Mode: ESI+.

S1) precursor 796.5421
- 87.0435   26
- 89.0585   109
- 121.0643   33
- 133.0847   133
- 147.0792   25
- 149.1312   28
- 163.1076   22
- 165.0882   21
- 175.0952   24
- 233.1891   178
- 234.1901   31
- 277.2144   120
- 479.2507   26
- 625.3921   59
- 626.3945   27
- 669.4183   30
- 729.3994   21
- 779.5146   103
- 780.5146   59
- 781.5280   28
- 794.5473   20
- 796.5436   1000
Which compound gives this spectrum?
Ion formula C40H78NO14+; adduct and structure open. Estimated probability 0.96. It comes off at 13.7 min.
Assigned peaks: m/z 796.5436 C40H78NO14+ precursor | m/z 780.5146 C39H74NO14+ loss of CH4 | m/z 779.5146 C40H75O14+ loss of NH3 | m/z 479.2507 C22H39O11+ | m/z 277.2144 C18H29O2+ | m/z 233.1891 C16H25O+ | m/z 175.0952 C8H15O4+ | m/z 149.1312 C11H17+ | m/z 147.0792 C10H11O+ | m/z 133.0847 C6H13O3+ | m/z 121.0643 C8H9O+ | m/z 89.0585 C4H9O2+ | m/z 87.0435 C4H7O2+

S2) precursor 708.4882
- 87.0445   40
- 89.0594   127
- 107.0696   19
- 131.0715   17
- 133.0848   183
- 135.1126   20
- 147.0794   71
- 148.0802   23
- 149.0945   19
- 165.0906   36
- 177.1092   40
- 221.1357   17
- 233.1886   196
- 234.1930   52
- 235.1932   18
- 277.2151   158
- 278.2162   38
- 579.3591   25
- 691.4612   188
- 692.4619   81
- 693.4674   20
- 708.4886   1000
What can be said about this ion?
Ion formula C36H70NO12+; adduct and structure open. Estimated probability 0.98. It comes off at 11.4 min.
Assigned peaks: m/z 708.4886 C36H70NO12+ precursor | m/z 691.4612 C36H67O12+ loss of NH3 | m/z 277.2151 C18H29O2+ | m/z 233.1886 C16H25O+ | m/z 221.1357 C10H21O5+ | m/z 165.0906 C10H13O2+ | m/z 149.0945 C10H13O+ | m/z 147.0794 C10H11O+ | m/z 133.0848 C6H13O3+ | m/z 107.0696 C4H11O3+ | m/z 89.0594 C4H9O2+ | m/z 87.0445 C4H7O2+

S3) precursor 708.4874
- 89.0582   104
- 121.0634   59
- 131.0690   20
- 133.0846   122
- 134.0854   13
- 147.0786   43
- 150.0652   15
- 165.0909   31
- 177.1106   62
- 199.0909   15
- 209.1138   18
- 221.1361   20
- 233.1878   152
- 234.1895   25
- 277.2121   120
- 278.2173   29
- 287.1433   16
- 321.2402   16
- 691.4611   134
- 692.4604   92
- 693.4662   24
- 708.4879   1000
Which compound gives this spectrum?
Ion formula C36H70NO12+; adduct and structure open. Estimated probability 0.98. It comes off at 14.2 min.
Assigned peaks: m/z 708.4879 C36H70NO12+ precursor | m/z 692.4604 C35H66NO12+ loss of CH4 | m/z 691.4611 C36H67O12+ loss of NH3 | m/z 321.2402 C20H33O3+ | m/z 287.1433 C21H19O+ | m/z 233.1878 C16H25O+ | m/z 221.1361 C10H21O5+ | m/z 177.1106 C8H17O4+ | m/z 165.0909 C10H13O2+ | m/z 147.0786 C10H11O+ | m/z 133.0846 C6H13O3+ | m/z 131.0690 C6H11O3+ | m/z 121.0634 C8H9O+ | m/z 89.0582 C4H9O2+

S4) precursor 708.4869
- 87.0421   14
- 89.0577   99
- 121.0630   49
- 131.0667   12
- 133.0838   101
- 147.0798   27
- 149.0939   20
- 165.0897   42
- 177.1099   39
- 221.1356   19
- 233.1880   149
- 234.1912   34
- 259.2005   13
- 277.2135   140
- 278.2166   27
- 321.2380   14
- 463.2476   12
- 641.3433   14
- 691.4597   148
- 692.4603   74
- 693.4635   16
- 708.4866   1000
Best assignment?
Ion formula C36H70NO12+; adduct and structure open. Estimated probability 0.98. It comes off at 14.2 min.
Assigned peaks: m/z 708.4866 C36H70NO12+ precursor | m/z 692.4603 C35H66NO12+ loss of CH4 | m/z 691.4597 C36H67O12+ loss of NH3 | m/z 463.2476 C22H39O10+ | m/z 277.2135 C18H29O2+ | m/z 233.1880 C16H25O+ | m/z 221.1356 C10H21O5+ | m/z 177.1099 C8H17O4+ | m/z 165.0897 C10H13O2+ | m/z 147.0798 C10H11O+ | m/z 121.0630 C8H9O+

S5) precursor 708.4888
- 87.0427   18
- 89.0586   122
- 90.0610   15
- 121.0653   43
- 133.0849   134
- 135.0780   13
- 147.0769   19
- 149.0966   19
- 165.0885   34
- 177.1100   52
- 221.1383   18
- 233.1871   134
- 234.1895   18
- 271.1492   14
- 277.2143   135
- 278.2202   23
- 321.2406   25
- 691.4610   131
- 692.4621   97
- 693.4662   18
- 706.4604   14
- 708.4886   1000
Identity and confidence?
Ion formula C36H70NO12+; adduct and structure open. Estimated probability 0.98. It comes off at 12.6 min.
Assigned peaks: m/z 708.4886 C36H70NO12+ precursor | m/z 692.4621 C35H66NO12+ loss of CH4 | m/z 691.4610 C36H67O12+ loss of NH3 | m/z 321.2406 C20H33O3+ | m/z 277.2143 C18H29O2+ | m/z 271.1492 C21H19+ | m/z 233.1871 C16H25O+ | m/z 221.1383 C10H21O5+ | m/z 177.1100 C8H17O4+ | m/z 149.0966 C10H13O+ | m/z 133.0849 C6H13O3+ | m/z 121.0653 C8H9O+ | m/z 89.0586 C4H9O2+ | m/z 87.0427 C4H7O2+

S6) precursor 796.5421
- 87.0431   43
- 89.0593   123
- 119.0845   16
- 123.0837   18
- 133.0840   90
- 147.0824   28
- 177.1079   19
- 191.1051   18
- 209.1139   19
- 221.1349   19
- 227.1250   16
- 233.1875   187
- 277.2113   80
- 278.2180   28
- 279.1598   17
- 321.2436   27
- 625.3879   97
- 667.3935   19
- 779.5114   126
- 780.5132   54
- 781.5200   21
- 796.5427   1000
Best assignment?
Ion formula C40H78NO14+; adduct and structure open. Estimated probability 0.96. It comes off at 12.6 min.
Assigned peaks: m/z 796.5427 C40H78NO14+ precursor | m/z 779.5114 C40H75O14+ loss of NH3 | m/z 667.3935 C32H59O14+ loss of C8H19N | m/z 279.1598 C16H23O4+ | m/z 233.1875 C16H25O+ | m/z 227.1250 C12H19O4+ | m/z 191.1051 C12H15O2+ | m/z 133.0840 C6H13O3+ | m/z 119.0845 C9H11+ | m/z 89.0593 C4H9O2+ | m/z 87.0431 C4H7O2+

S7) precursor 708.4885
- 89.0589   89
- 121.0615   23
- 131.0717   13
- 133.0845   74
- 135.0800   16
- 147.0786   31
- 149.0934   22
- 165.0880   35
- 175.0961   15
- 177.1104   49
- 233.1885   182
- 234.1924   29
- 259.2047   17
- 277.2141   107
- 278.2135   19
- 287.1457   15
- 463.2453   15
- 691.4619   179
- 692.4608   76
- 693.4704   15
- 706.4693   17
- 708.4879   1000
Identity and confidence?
Ion formula C36H70NO12+; adduct and structure open. Estimated probability 0.98. It comes off at 13.1 min.
Assigned peaks: m/z 708.4879 C36H70NO12+ precursor | m/z 692.4608 C35H66NO12+ loss of CH4 | m/z 691.4619 C36H67O12+ loss of NH3 | m/z 287.1457 C14H23O6+ | m/z 277.2141 C18H29O2+ | m/z 259.2047 C18H27O+ | m/z 233.1885 C16H25O+ | m/z 177.1104 C8H17O4+ | m/z 175.0961 C8H15O4+ | m/z 147.0786 C10H11O+ | m/z 135.0800 C9H11O+ | m/z 133.0845 C6H13O3+ | m/z 89.0589 C4H9O2+

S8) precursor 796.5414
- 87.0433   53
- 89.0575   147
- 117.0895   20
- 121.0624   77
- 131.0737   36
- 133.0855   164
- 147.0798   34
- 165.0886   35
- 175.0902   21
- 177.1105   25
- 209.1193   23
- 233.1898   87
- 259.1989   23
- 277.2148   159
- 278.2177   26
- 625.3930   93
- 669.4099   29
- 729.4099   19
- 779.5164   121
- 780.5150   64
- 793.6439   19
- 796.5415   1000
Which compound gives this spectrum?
Ion formula C40H78NO14+; adduct and structure open. Estimated probability 0.98. It comes off at 13.7 min.
Assigned peaks: m/z 796.5415 C40H78NO14+ precursor | m/z 780.5150 C39H74NO14+ loss of CH4 | m/z 779.5164 C40H75O14+ loss of NH3 | m/z 277.2148 C18H29O2+ | m/z 233.1898 C16H25O+ | m/z 177.1105 C8H17O4+ | m/z 147.0798 C10H11O+ | m/z 133.0855 C6H13O3+ | m/z 117.0895 C6H13O2+ | m/z 87.0433 C4H7O2+

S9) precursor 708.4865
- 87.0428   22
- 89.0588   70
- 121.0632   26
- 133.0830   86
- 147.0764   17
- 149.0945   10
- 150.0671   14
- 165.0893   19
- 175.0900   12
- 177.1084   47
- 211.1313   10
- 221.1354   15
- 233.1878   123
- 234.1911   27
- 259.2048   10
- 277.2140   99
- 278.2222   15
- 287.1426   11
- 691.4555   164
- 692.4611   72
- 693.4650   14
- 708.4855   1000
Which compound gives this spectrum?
Ion formula C36H70NO12+; adduct and structure open. Estimated probability 0.98. It comes off at 14.2 min.
Assigned peaks: m/z 708.4855 C36H70NO12+ precursor | m/z 691.4555 C36H67O12+ loss of NH3 | m/z 287.1426 C21H19O+ | m/z 277.2140 C18H29O2+ | m/z 259.2048 C18H27O+ | m/z 233.1878 C16H25O+ | m/z 221.1354 C10H21O5+ | m/z 211.1313 C12H19O3+ | m/z 165.0893 C10H13O2+ | m/z 149.0945 C10H13O+ | m/z 121.0632 C8H9O+ | m/z 89.0588 C4H9O2+ | m/z 87.0428 C4H7O2+

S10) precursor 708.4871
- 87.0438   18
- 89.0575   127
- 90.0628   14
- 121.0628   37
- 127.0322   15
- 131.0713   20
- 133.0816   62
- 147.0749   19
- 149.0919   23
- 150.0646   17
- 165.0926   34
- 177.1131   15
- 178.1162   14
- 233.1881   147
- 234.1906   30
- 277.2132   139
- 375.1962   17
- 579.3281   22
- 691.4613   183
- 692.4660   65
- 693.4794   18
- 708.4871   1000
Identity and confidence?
C36H70NO12+; most likely C36H66O12 as [M+NH4]+. No structure assigned. Estimated probability 0.95. It comes off at 11.4 min.
Candidates for C36H66O12 [M+NH4]+, with the chance of each: Octoxynol-11, CC(C)(C)CC(C)(C)c1ccc(OCCOCCOCCOCCOCCOCCOCCOCCOCCOCCOCCO)cc1 (0.51) | CCCCCCCCc1ccc(OCCOCCOCCOCCOCCOCCOCCOCCOCCOCCOCCO)cc1 (0.11) | other (0.38)
Assigned peaks: m/z 708.4871 C36H70NO12+ precursor | m/z 691.4613 C36H67O12+ loss of NH3 | m/z 375.1962 C25H27O3+ | m/z 277.2132 C18H29O2+ | m/z 233.1881 C16H25O+ | m/z 177.1131 C8H17O4+ | m/z 131.0713 C6H11O3+ | m/z 121.0628 C8H9O+ | m/z 87.0438 C4H7O2+

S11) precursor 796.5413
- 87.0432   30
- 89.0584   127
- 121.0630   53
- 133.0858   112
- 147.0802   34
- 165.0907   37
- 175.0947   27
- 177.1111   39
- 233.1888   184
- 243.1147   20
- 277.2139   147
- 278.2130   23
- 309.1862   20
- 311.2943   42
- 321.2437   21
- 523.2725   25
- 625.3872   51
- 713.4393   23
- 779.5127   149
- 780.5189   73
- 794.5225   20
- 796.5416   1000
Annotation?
C40H78NO14+; most likely C40H74O14 as [M+NH4]+. No structure assigned. Estimated probability 0.91. It comes off at 14.3 min.
Candidates for C40H74O14 [M+NH4]+, with the chance of each: Triton X-100.13, CC(C)(C)CC(C)(C)c1ccc(OCCOCCOCCOCCOCCOCCOCCOCCOCCOCCOCCOCCOCCO)cc1 (0.50) | CCCCCCCCc1ccc(OCCOCCOCCOCCOCCOCCOCCOCCOCCOCCOCCOCCOCCO)cc1 (0.11) | other (0.39)
Assigned peaks: m/z 796.5416 C40H78NO14+ precursor | m/z 779.5127 C40H75O14+ loss of NH3 | m/z 523.2725 C24H43O12+ | m/z 311.2943 C20H39O2+ | m/z 309.1862 C21H25O2+ | m/z 278.2130 C17H28NO2+ | m/z 277.2139 C18H29O2+ | m/z 243.1147 C19H15+ | m/z 233.1888 C16H25O+ | m/z 177.1111 C8H17O4+ | m/z 175.0947 C8H15O4+ | m/z 165.0907 C10H13O2+ | m/z 147.0802 C10H11O+ | m/z 133.0858 C6H13O3+ | m/z 121.0630 C8H9O+ | m/z 89.0584 C4H9O2+ | m/z 87.0432 C4H7O2+

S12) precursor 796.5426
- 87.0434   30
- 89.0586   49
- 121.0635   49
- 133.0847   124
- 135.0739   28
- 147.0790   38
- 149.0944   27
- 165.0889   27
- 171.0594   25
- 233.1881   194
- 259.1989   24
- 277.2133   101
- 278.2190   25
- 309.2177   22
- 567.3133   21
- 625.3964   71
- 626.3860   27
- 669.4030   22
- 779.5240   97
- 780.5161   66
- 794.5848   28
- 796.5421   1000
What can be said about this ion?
Ion formula C40H78NO14+; adduct and structure open. Estimated probability 0.96. It comes off at 12.7 min.
Assigned peaks: m/z 796.5421 C40H78NO14+ precursor | m/z 669.4030 C32H61O14+ loss of C8H17N | m/z 309.2177 C22H29O+ | m/z 277.2133 C18H29O2+ | m/z 233.1881 C16H25O+ | m/z 165.0889 C10H13O2+ | m/z 149.0944 C10H13O+ | m/z 147.0790 C10H11O+ | m/z 133.0847 C6H13O3+ | m/z 121.0635 C8H9O+ | m/z 89.0586 C4H9O2+ | m/z 87.0434 C4H7O2+

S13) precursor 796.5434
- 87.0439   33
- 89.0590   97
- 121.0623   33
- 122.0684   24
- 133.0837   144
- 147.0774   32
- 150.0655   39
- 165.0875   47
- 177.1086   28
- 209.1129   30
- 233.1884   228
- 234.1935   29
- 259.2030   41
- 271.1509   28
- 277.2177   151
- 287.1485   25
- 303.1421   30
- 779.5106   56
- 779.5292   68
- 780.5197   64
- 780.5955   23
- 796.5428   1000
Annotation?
Ion formula C40H78NO14+; adduct and structure open. Estimated probability 0.96. It comes off at 11.5 min.
Assigned peaks: m/z 796.5428 C40H78NO14+ precursor | m/z 779.5106 C40H75O14+ loss of NH3 | m/z 303.1421 C14H23O7+ | m/z 287.1485 C14H23O6+ | m/z 277.2177 C18H29O2+ | m/z 271.1509 C14H23O5+ | m/z 259.2030 C18H27O+ | m/z 233.1884 C16H25O+ | m/z 89.0590 C4H9O2+ | m/z 87.0439 C4H7O2+

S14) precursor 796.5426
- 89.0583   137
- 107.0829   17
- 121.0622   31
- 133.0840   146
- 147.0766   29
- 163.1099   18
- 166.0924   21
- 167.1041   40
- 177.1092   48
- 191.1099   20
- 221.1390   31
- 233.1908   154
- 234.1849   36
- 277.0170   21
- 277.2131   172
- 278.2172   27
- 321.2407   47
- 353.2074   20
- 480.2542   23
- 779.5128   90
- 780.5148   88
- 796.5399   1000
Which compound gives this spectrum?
Ion formula C40H78NO14+; adduct and structure open. Estimated probability 0.96. It comes off at 11.5 min.
Assigned peaks: m/z 796.5399 C40H78NO14+ precursor | m/z 780.5148 C39H74NO14+ loss of CH4 | m/z 779.5128 C40H75O14+ loss of NH3 | m/z 353.2074 C23H29O3+ | m/z 321.2407 C20H33O3+ | m/z 277.2131 C18H29O2+ | m/z 277.0170 C9H9O10+ | m/z 234.1849 C15H24NO+ | m/z 233.1908 C16H25O+ | m/z 221.1390 C10H21O5+ | m/z 163.1099 C11H15O+ | m/z 133.0840 C6H13O3+ | m/z 89.0583 C4H9O2+

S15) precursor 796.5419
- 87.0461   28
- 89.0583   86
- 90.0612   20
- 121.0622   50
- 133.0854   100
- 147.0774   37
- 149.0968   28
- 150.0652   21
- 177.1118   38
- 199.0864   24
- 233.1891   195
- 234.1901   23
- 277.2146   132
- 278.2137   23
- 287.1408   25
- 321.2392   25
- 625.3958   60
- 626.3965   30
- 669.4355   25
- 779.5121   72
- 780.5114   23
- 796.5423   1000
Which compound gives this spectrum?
Ion formula C40H78NO14+; adduct and structure open. Estimated probability 0.96. It comes off at 13.2 min.
Assigned peaks: m/z 796.5423 C40H78NO14+ precursor | m/z 780.5114 C39H74NO14+ loss of CH4 | m/z 779.5121 C40H75O14+ loss of NH3 | m/z 669.4355 C33H65O13+ loss of C7H13NO | m/z 321.2392 C20H33O3+ | m/z 287.1408 C21H19O+ | m/z 277.2146 C18H29O2+ | m/z 233.1891 C16H25O+ | m/z 177.1118 C8H17O4+ | m/z 149.0968 C10H13O+ | m/z 133.0854 C6H13O3+ | m/z 89.0583 C4H9O2+

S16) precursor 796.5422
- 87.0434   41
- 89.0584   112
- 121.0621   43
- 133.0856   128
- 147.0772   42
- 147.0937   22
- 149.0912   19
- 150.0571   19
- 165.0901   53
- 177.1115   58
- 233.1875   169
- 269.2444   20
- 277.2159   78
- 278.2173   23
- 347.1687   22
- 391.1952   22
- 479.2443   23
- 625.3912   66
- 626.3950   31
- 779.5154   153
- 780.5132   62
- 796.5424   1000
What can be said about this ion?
Ion formula C40H78NO14+; adduct and structure open. Estimated probability 0.96. It comes off at 13.2 min.
Assigned peaks: m/z 780.5132 C39H74NO14+ loss of CH4 | m/z 779.5154 C40H75O14+ loss of NH3 | m/z 479.2443 C22H39O11+ | m/z 391.1952 C18H31O9+ | m/z 347.1687 C16H27O8+ | m/z 277.2159 C18H29O2+ | m/z 269.2444 C17H33O2+ | m/z 233.1875 C16H25O+ | m/z 177.1115 C8H17O4+ | m/z 165.0901 C10H13O2+ | m/z 133.0856 C6H13O3+ | m/z 89.0584 C4H9O2+ | m/z 87.0434 C4H7O2+

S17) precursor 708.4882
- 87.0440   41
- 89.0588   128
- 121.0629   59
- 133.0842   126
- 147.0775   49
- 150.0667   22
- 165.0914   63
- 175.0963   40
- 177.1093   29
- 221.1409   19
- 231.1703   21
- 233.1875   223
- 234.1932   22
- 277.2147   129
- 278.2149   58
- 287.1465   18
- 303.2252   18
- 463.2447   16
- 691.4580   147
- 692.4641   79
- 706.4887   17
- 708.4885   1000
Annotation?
C36H70NO12+; most likely C36H66O12 as [M+NH4]+. No structure assigned. Estimated probability 0.95. It comes off at 11.4 min.
Candidates for C36H66O12 [M+NH4]+, with the chance of each: Octoxynol-11, CC(C)(C)CC(C)(C)c1ccc(OCCOCCOCCOCCOCCOCCOCCOCCOCCOCCOCCO)cc1 (0.51) | CCCCCCCCc1ccc(OCCOCCOCCOCCOCCOCCOCCOCCOCCOCCOCCO)cc1 (0.11) | other (0.38)
Assigned peaks: m/z 708.4885 C36H70NO12+ precursor | m/z 691.4580 C36H67O12+ loss of NH3 | m/z 287.1465 C14H23O6+ | m/z 277.2147 C18H29O2+ | m/z 233.1875 C16H25O+ | m/z 175.0963 C8H15O4+ | m/z 165.0914 C10H13O2+ | m/z 133.0842 C6H13O3+ | m/z 121.0629 C8H9O+ | m/z 89.0588 C4H9O2+ | m/z 87.0440 C4H7O2+

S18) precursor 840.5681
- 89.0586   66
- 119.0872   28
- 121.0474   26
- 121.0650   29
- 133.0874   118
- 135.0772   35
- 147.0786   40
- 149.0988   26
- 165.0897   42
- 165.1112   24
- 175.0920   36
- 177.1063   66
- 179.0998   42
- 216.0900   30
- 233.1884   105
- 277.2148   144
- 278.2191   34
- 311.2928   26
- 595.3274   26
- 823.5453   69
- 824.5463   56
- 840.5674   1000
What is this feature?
Ion formula C42H82NO15+; adduct and structure open. Estimated probability 0.94. It comes off at 11.6 min.
Assigned peaks: m/z 840.5674 C42H82NO15+ precursor | m/z 823.5453 C42H79O15+ loss of NH3 | m/z 595.3274 C28H51O13+ | m/z 311.2928 C20H39O2+ | m/z 277.2148 C18H29O2+ | m/z 233.1884 C16H25O+ | m/z 165.1112 C7H17O4+ | m/z 165.0897 C10H13O2+ | m/z 147.0786 C10H11O+ | m/z 121.0650 C8H9O+ | m/z 89.0586 C4H9O2+

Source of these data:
Organism: Citrus sinensis
Acquired on: maXis 4G
Sample: extract: ethanol (100%); material: leaf
Data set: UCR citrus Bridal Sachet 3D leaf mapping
Tags: citrus, orange, HLB, greening, leaf
